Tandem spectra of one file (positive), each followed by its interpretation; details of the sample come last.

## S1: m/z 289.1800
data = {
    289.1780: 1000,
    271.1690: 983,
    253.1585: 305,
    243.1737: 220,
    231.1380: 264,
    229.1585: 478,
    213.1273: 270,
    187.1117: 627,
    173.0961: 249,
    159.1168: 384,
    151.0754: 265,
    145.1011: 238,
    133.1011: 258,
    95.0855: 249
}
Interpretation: No annotation. RT 7.8 min.

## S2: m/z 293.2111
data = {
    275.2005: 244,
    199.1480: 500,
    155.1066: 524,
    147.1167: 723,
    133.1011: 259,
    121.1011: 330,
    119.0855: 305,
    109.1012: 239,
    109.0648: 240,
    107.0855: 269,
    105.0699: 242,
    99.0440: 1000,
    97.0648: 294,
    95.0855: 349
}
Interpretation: Composition C18H29O3+; not identified further. (p = 1.00). RT 7.8 min.
Peak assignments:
- 275.2005 = C18H27O2+
- 199.1480 = C15H19+
- 155.1066 = C9H15O2+
- 147.1167 = C11H15+
- 133.1011 = C10H13+
- 119.0855 = C9H11+
- 109.1012 = C8H13+
- 109.0648 = C7H9O+
- 107.0855 = C8H11+
- 105.0699 = C8H9+
- 99.0440 = C5H7O2+
- 97.0648 = C6H9O+
- 95.0855 = C7H11+

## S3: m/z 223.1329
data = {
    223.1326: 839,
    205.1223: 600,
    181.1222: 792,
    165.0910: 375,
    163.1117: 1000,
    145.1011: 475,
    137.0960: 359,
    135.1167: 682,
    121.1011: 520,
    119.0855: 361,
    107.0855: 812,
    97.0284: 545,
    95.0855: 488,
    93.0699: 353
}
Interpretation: Composition C13H19O3+; not identified further. (p = 1.00). RT 7.8 min.
Peak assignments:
- 223.1326 = C13H19O3+ (precursor)
- 205.1223 = C13H17O2+
- 181.1222 = C11H17O2+
- 165.0910 = C10H13O2+
- 163.1117 = C11H15O+
- 145.1011 = C11H13+
- 137.0960 = C9H13O+
- 135.1167 = C10H15+
- 119.0855 = C9H11+
- 107.0855 = C8H11+
- 97.0284 = C5H5O2+
- 95.0855 = C7H11+
- 93.0699 = C7H9+

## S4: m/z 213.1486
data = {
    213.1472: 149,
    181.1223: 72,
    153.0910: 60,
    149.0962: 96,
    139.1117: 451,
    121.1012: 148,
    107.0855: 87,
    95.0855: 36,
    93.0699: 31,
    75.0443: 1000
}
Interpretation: Composition C12H21O3+; not identified further. (p = 1.00). RT 7.7 min.
Peak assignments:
- 213.1472 = C12H21O3+ (precursor)
- 181.1223 = C11H17O2+
- 153.0910 = C9H13O2+
- 149.0962 = C10H13O+
- 139.1117 = C9H15O+
- 107.0855 = C8H11+
- 75.0443 = C3H7O2+

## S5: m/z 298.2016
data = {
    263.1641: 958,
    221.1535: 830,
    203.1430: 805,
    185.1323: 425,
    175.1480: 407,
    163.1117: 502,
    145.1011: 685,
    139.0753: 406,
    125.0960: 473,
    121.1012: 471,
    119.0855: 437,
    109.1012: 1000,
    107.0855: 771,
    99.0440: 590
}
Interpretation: Composition C16H28NO4+; not identified further. (p = 1.00). RT 7.8 min.
Peak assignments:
- 263.1641 = C16H23O3+
- 221.1535 = C14H21O2+
- 203.1430 = C14H19O+
- 185.1323 = C14H17+
- 175.1480 = C13H19+
- 163.1117 = C11H15O+
- 145.1011 = C11H13+
- 139.0753 = C8H11O2+
- 125.0960 = C8H13O+
- 119.0855 = C9H11+
- 109.1012 = C8H13+
- 107.0855 = C8H11+
- 99.0440 = C5H7O2+

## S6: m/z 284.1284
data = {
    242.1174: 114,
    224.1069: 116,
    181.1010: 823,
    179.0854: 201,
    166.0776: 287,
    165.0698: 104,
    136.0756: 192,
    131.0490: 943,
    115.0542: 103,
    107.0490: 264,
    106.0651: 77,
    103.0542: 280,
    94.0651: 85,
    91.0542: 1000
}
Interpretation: C17H18NO3+; most likely C17H17NO3 as [M+H]+. No structure assigned. (p = 0.94). RT 7.7 min.
Peak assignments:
- 242.1174 = C15H16NO2+
- 224.1069 = C15H14NO+
- 181.1010 = C14H13+
- 179.0854 = C14H11+
- 166.0776 = C13H10+•
- 165.0698 = C13H9+
- 136.0756 = C8H10NO+
- 131.0490 = C9H7O+
- 115.0542 = C9H7+
- 107.0490 = C7H7O+
- 106.0651 = C7H8N+
- 103.0542 = C8H7+
- 94.0651 = C6H8N+
- 91.0542 = C7H7+

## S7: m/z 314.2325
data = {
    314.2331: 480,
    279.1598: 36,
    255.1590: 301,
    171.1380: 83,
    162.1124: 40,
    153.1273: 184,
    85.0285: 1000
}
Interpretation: [M+H]+ of CAR 10:1, C17H31NO4 (rule-based lipid annotation). The chain is known only by its carbons and double bonds. RT 7.8 min.
Peak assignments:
- 314.2331 = C17H32NO4+ (precursor)
- 255.1590 = C14H23O4+
- 171.1380 = C10H19O2+
- 153.1273 = C10H17O+
- 85.0285 = C4H5O2+

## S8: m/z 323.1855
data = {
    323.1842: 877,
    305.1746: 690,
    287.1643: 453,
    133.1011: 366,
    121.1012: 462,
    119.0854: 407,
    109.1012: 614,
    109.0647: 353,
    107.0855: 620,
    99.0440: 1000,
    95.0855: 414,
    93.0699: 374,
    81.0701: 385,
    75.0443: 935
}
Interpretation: C18H27O5+; most likely C18H26O5 as [M+H]+. No structure assigned. (p = 0.80). RT 7.7 min.
Peak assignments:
- 323.1842 = C18H27O5+ (precursor)
- 305.1746 = C18H25O4+
- 287.1643 = C18H23O3+
- 133.1011 = C10H13+
- 119.0854 = C9H11+
- 109.1012 = C8H13+
- 109.0647 = C7H9O+
- 107.0855 = C8H11+
- 99.0440 = C5H7O2+
- 95.0855 = C7H11+
- 93.0699 = C7H9+
- 81.0701 = C6H9+
- 75.0443 = C3H7O2+

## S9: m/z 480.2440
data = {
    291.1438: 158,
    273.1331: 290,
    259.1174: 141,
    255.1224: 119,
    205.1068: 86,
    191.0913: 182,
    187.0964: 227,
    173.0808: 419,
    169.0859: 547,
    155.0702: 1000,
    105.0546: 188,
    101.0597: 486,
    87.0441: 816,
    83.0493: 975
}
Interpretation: C21H38NO11+; most likely C21H34O11 as [M+NH4]+. No structure assigned. (p = 1.00). RT 7.8 min.
Peak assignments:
- 291.1438 = C13H23O7+
- 273.1331 = C13H21O6+
- 259.1174 = C12H19O6+
- 255.1224 = C13H19O5+
- 205.1068 = C9H17O5+
- 191.0913 = C8H15O5+
- 187.0964 = C9H15O4+
- 173.0808 = C8H13O4+
- 169.0859 = C9H13O3+
- 155.0702 = C8H11O3+
- 105.0546 = C4H9O3+
- 101.0597 = C5H9O2+
- 87.0441 = C4H7O2+
- 83.0493 = C5H7O+

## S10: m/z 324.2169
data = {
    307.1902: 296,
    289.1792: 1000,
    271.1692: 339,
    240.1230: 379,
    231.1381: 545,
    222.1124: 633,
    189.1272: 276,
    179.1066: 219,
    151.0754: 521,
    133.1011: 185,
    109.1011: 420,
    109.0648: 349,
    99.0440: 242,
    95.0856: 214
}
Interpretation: Composition C18H30NO4+; not identified further. (p = 1.00). RT 7.9 min.
Peak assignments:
- 307.1902 = C18H27O4+
- 289.1792 = C18H25O3+
- 271.1692 = C18H23O2+
- 240.1230 = C12H18NO4+
- 231.1381 = C15H19O2+
- 222.1124 = C12H16NO3+
- 189.1272 = C13H17O+
- 179.1066 = C11H15O2+
- 151.0754 = C9H11O2+
- 133.1011 = C10H13+
- 109.1011 = C8H13+
- 109.0648 = C7H9O+
- 99.0440 = C5H7O2+
- 95.0856 = C7H11+

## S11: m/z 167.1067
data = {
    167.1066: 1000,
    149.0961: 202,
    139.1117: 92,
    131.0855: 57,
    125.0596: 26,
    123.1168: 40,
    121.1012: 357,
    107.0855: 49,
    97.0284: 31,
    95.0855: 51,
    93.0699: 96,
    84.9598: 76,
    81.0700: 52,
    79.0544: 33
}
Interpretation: Composition C10H15O2+; not identified further. (p = 1.00). RT 7.7 min.
Peak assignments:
- 167.1066 = C10H15O2+ (precursor)
- 149.0961 = C10H13O+
- 139.1117 = C9H15O+
- 131.0855 = C10H11+
- 125.0596 = C7H9O2+
- 123.1168 = C9H15+
- 107.0855 = C8H11+
- 97.0284 = C5H5O2+
- 95.0855 = C7H11+
- 93.0699 = C7H9+
- 81.0700 = C6H9+
- 79.0544 = C6H7+

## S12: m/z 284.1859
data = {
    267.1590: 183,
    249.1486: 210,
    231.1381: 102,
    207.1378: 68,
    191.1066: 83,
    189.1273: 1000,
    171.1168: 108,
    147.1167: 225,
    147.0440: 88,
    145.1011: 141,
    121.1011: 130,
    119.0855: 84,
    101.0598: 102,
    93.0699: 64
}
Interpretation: C15H26NO4+; most likely C15H22O4 as [M+NH4]+. No structure assigned. (p = 0.95). RT 7.8 min.
Peak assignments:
- 267.1590 = C15H23O4+
- 249.1486 = C15H21O3+
- 231.1381 = C15H19O2+
- 207.1378 = C13H19O2+
- 191.1066 = C12H15O2+
- 189.1273 = C13H17O+
- 171.1168 = C13H15+
- 147.1167 = C11H15+
- 147.0440 = C9H7O2+
- 145.1011 = C11H13+
- 119.0855 = C9H11+
- 101.0598 = C5H9O2+
- 93.0699 = C7H9+

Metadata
Source given for the study: intertidal stromatolite eubacteria ensemble
MS platform: Q Exactive
Material: pool water (dissolved organic matter)
Site: S10
Setting: stromatolite barrage pool
Extract: methanol (100%)
Method: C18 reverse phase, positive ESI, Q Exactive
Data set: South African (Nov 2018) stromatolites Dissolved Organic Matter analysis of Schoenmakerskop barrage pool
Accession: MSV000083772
